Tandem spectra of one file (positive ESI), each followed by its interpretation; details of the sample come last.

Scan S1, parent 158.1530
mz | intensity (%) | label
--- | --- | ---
41.0388 | 21 | C3H5+
46.0295 | 100 | CH4NO+
57.0696 | 64 | C4H9+
59.0597 | 46 | 
77.0376 | 48 | 
98.0956 | 5 | C6H12N+ loss of C3H8O
102.0936 | 53 | 
112.1116 | 20 | C7H14N+ loss of C2H6O
158.1528 | 46 | C9H20NO+ precursor
Which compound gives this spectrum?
Ion C9H20NO+, likely [M+H]+ of C9H19NO; structure open. Likely class: Carboxylic acids and derivatives. (p = 0.95).

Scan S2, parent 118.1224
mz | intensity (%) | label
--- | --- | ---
44.0499 | 100 | C2H6N+ loss of C4H10O
45.0340 | 46 | C2H5O+ loss of C4H11N
46.0655 | 12 | C2H8N+ loss of C4H8O
58.0656 | 61 | C3H8N+ loss of C3H8O
59.0732 | 46 | 
72.0811 | 89 | C4H10N+ loss of C2H6O
74.0961 | 19 | C4H12N+ loss of C2H4O
86.0937 | 3 | 
100.1115 | 55 | C6H14N+ loss of H2O
118.1229 | 44 | C6H16NO+ precursor
What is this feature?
[M+H]+ of N,N-Diethylethanolamine (C6H15NO); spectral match. CCN(CC)CCO Isomers are not excluded. Class: Organic nitrogen compounds > Organonitrogen compounds.

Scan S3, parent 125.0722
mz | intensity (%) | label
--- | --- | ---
42.0341 | 100 | C2H4N+ loss of C4H5NO
43.0192 | 25 | 
43.0373 | 8 | 
44.0137 | 5 | CH2NO+ loss of C5H7N
55.0176 | 8 | C3H3O+ loss of C3H6N2
59.0492 | 9 | C3H7O+ loss of C3H2N2
68.0128 | 9 | C3H2NO+ loss of C3H7N
77.0381 | 5 | 
84.0443 | 96 | C4H6NO+ loss of C2H3N
107.0587 | 6 | 
108.0602 | 4 | 
110.0506 | 6 | 
125.0715 | 25 | C6H9N2O+ precursor
Best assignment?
The ion is C6H9N2O+. (p = 0.92).

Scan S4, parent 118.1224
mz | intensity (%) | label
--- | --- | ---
42.0347 | 5 | 
44.0502 | 100 | C2H6N+ loss of C4H10O
45.0344 | 43 | C2H5O+ loss of C4H11N
58.0651 | 52 | C3H8N+ loss of C3H8O
59.0733 | 50 | 
72.0811 | 57 | C4H10N+ loss of C2H6O
74.0960 | 16 | C4H12N+ loss of C2H4O
100.1126 | 44 | C6H14N+ loss of H2O
118.1220 | 30 | C6H16NO+ precursor
What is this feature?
[M+H]+ of N,N-Diethylethanolamine (C6H15NO); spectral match. CCN(CC)CCO. Belongs to Organonitrogen compounds.

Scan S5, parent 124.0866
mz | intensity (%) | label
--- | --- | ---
41.0385 | 4 | C3H5+ loss of C3H5N3
42.0344 | 59 | C2H4N+ loss of C4H6N2
43.0185 | 4 | 
51.0222 | 2 | 
66.0335 | 3 | C4H4N+ loss of C2H6N2
68.0494 | 1 | 
78.0279 | 3 | 
79.0538 | 1 | 
83.0604 | 30 | C4H7N2+ loss of C2H3N
97.0661 | 4 | 
106.0639 | 2 | 
107.0598 | 8 | C6H7N2+ loss of NH3
124.0868 | 100 | C6H10N3+ precursor
Identity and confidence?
The ion is C6H10N3+. (p = 1.00).

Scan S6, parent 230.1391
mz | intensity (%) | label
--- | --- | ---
41.0389 | 2 | C3H5+
42.0341 | 9 | C2H4N+
44.0503 | 4 | C2H6N+
82.0647 | 18 | C5H8N+
107.0602 | 19 | C6H7N2+
124.0865 | 23 | C6H10N3+
148.0844 | 4 | 
149.0845 | 5 | 
172.0842 | 5 | 
186.2180 | 2 | 
190.0927 | 2 | 
202.1349 | 2 | 
212.2347 | 4 | 
230.1390 | 100 | C12H16N5+ precursor
What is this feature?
The ion is C12H16N5+. Likely class: Diazines. (p = 0.94).

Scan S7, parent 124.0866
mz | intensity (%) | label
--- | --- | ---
42.0345 | 60 | C2H4N+ loss of C4H6N2
68.0495 | 1 | 
80.0468 | 4 | 
81.0565 | 3 | 
83.0609 | 68 | C4H7N2+ loss of C2H3N
94.0273 | 3 | 
96.0443 | 3 | 
96.0619 | 2 | 
96.0801 | 2 | 
107.0616 | 3 | 
108.0570 | 2 | 
124.0866 | 100 | C6H10N3+ precursor
Which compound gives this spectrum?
The ion is C6H10N3+. (p = 1.00).

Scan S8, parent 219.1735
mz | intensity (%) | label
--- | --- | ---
43.0187 | 14 | C2H3O+
57.0704 | 100 | C4H9+
65.0384 | 4 | C5H5+
67.0556 | 6 | 
105.0701 | 3 | 
106.0863 | 13 | 
133.1001 | 29 | C10H13+ loss of C5H10O
139.1120 | 8 | C9H15O+ loss of C6H8
145.0605 | 14 | 
159.1093 | 6 | 
163.1100 | 5 | 
175.1489 | 9 | C13H19+ loss of C2H4O
203.1418 | 10 | C14H19O+ loss of CH4
219.1728 | 50 | C15H23O+ precursor
Which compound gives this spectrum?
Ion C15H23O+, likely [M+H]+ of C15H22O; structure open. Likely class: Benzene and substituted derivatives. (p = 0.97).
Possible structures for C15H22O [M+H]+ (probability): 0.38 3,5-Di-tert-butylbenzaldehyde, CC(C)(C)c1cc(C=O)cc(C(C)(C)C)c1; 0.06 1-(4-tert-butylphenyl)-2,2-dimethylpropan-1-one, CC(C)(C)C(=O)c1ccc(C(C)(C)C)cc1; 0.03 3-(4-tert-butylphenyl)-3-methylbutan-2-one, CC(=O)C(C)(C)c1ccc(C(C)(C)C)cc1; 0.53 something else

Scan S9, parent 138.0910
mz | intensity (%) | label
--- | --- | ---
43.0190 | 5 | 
67.0549 | 4 | C5H7+ loss of C3H5NO
69.0700 | 6 | C5H9+ loss of C3H3NO
80.0500 | 4 | C5H6N+ loss of C3H6O
80.0595 | 4 | 
91.0536 | 6 | C7H7+ loss of CH5NO
93.0707 | 5 | C7H9+ loss of CH3NO
94.0652 | 4 | C6H8N+ loss of C2H4O
95.0728 | 6 | 
96.0818 | 5 | 
120.0803 | 10 | C8H10N+ loss of H2O
121.0884 | 54 | C8H11N+•
123.0665 | 8 | C7H9NO+•
138.0912 | 100 | C8H12NO+ precursor
Annotation?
Ion C8H12NO+, likely [M+H]+ of C8H11NO; structure open. (p = 0.72).
Possible structures (probability): 0.25 2,4,6-Trimethylpyridine 1-oxide, Cc1cc(C)[n+]([O-])c(C)c1 as [M+H]+; 0.13 1-hydroxy-2,4,5-trimethylpyridin-1-ium, Cc1cc(C)[n+](O)cc1C as [M]+; 0.09 1-hydroxy-2,3,6-trimethylpyridin-1-ium, Cc1ccc(C)[n+](O)c1C as [M]+; 0.07 1-hydroxy-2,3,4-trimethylpyridin-1-ium, Cc1cc[n+](O)c(C)c1C as [M]+; 0.04 2,3,5-trimethyl-1-oxidopyridin-1-ium, Cc1cc(C)c(C)[n+]([O-])c1 as [M+H]+; 0.42 something else

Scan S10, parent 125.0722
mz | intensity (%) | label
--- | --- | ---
42.0340 | 100 | C2H4N+ loss of C4H5NO
43.0282 | 11 | 
43.0381 | 16 | 
53.0388 | 3 | 
55.0519 | 3 | 
68.0486 | 8 | C4H6N+ loss of C2H3NO
69.0695 | 6 | C5H9+ loss of CN2O
79.0530 | 7 | 
79.9174 | 3 | 
83.0496 | 10 | C5H7O+ loss of CH2N2
84.0439 | 94 | C4H6NO+ loss of C2H3N
107.0599 | 33 | C6H7N2+ loss of H2O
108.0621 | 9 | 
125.0706 | 76 | C6H9N2O+ precursor
Annotation?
The ion is C6H9N2O+. (p = 0.91).

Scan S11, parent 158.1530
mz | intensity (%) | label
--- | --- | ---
41.0385 | 55 | C3H5+
46.0295 | 35 | CH4NO+
57.0703 | 20 | C4H9+
95.0862 | 47 | C7H11+ loss of C2H9NO
95.1322 | 2 | 
102.0922 | 100 | C5H12NO+ loss of C4H8
131.0774 | 10 | 
143.0690 | 11 | 
Annotation?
Ion C9H20NO+, likely [M+H]+ of C9H19NO; structure open. Likely class: Carboxylic acids and derivatives. (p = 0.94).

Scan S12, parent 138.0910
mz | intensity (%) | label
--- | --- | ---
43.0184 | 7 | C2H3O+ loss of C6H9N
67.0538 | 5 | C5H7+ loss of C3H5NO
79.0548 | 7 | C6H7+ loss of C2H5NO
91.0522 | 3 | 
93.0701 | 13 | C7H9+ loss of CH3NO
94.0653 | 12 | C6H8N+ loss of C2H4O
95.0722 | 8 | 
95.0840 | 4 | 
106.0641 | 4 | C7H8N+ loss of CH4O
120.0796 | 9 | C8H10N+ loss of H2O
121.0612 | 2 | 
121.0879 | 42 | C8H11N+•
123.0657 | 3 | 
138.0907 | 100 | C8H12NO+ precursor
Which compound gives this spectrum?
Ion C8H12NO+, likely [M+H]+ of C8H11NO; structure open. (p = 0.72).
Possible structures (probability): 0.25 2,4,6-Trimethylpyridine 1-oxide, Cc1cc(C)[n+]([O-])c(C)c1 as [M+H]+; 0.13 1-hydroxy-2,4,5-trimethylpyridin-1-ium, Cc1cc(C)[n+](O)cc1C as [M]+; 0.09 1-hydroxy-2,3,6-trimethylpyridin-1-ium, Cc1ccc(C)[n+](O)c1C as [M]+; 0.07 1-hydroxy-2,3,4-trimethylpyridin-1-ium, Cc1cc[n+](O)c(C)c1C as [M]+; 0.04 2,3,5-trimethyl-1-oxidopyridin-1-ium, Cc1cc(C)c(C)[n+]([O-])c1 as [M+H]+; 0.42 something else

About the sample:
Sample origin: Homo sapiens
Mass spectrometer: 6545 Q-TOF LC/MS
Data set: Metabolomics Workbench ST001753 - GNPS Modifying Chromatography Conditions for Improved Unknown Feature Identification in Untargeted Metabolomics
Tags: GNPS
